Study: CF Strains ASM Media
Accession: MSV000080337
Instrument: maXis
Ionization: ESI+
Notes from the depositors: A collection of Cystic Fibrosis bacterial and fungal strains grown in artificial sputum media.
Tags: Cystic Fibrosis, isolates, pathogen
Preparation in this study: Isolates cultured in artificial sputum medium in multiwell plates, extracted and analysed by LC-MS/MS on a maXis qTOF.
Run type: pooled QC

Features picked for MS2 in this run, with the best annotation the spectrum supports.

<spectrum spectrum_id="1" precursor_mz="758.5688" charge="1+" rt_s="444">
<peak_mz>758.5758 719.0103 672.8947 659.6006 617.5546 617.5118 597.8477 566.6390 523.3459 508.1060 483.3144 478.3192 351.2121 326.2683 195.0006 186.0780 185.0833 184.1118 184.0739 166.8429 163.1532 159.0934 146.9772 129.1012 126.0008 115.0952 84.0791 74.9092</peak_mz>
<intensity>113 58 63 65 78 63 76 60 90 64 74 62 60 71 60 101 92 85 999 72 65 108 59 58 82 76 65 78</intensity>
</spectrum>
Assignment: Ion formula C42H81NO8P+; adduct and structure open. Likely class: Glycerophospholipids.
Peak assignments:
  758.5758: C42H81NO8P+ (precursor)
  617.5546: C40H73O4+
  617.5118: C39H69O5+
  351.2121: C27H27+
  326.2683: C19H36NO3+
  184.1118: C13H14N+
  184.0739: C5H15NO4P+

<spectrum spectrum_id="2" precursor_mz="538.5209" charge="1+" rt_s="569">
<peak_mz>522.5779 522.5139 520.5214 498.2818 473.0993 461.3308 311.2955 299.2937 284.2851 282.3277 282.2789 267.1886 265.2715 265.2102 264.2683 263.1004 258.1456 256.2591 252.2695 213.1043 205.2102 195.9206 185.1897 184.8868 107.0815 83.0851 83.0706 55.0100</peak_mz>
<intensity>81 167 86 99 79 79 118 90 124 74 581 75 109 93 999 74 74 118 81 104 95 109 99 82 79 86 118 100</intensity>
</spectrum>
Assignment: ceramide; Cer 18:1;O2/16:0; C34H67NO3; [M+H]+.
Peak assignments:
  311.2955: C20H39O2+
  299.2937: C19H39O2+
  282.2789: C18H36NO+
  264.2683: C18H34N+
  252.2695: C17H34N+
  185.1897: C12H25O+
  83.0851: C6H11+

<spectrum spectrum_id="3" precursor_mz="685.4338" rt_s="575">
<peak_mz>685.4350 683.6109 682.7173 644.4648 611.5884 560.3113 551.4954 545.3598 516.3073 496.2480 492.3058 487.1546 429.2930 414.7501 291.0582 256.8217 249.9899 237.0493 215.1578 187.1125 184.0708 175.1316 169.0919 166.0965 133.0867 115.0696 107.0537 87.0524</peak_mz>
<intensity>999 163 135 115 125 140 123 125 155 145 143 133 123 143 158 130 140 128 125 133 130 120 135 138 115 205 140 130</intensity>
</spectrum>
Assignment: No annotation.

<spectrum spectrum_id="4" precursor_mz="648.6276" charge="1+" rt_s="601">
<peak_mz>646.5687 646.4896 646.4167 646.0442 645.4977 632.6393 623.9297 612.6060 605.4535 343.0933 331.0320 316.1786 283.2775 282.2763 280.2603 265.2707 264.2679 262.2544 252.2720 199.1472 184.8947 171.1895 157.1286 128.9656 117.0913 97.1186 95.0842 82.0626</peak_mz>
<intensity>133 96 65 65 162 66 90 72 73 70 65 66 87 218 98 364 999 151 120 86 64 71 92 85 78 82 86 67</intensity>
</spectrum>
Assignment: Head-group and chain ions give ceramide: Cer 18:1;O2/24:1, C42H81NO3, [M+H]+.
Peak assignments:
  612.6060: C42H78NO+
  264.2679: C18H34N+
  262.2544: C18H32N+
  199.1472: C15H19+
  117.0913: C6H13O2+

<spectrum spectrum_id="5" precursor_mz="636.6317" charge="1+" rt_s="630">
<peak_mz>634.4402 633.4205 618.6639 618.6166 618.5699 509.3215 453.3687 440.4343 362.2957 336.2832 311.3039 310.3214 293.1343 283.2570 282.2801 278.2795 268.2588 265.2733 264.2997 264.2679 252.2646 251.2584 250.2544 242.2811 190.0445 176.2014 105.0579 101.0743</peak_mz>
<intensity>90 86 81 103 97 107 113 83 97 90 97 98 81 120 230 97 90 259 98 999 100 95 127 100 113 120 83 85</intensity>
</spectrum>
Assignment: Cer 18:1;O2/23:0, C41H81NO3, [M+H]+; ceramide by its class-specific fragments. Double-bond positions are not determined.
Peak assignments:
  618.6166: C41H80NO2+
  282.2801: C18H36NO+
  264.2679: C18H34N+
  250.2544: C17H32N+
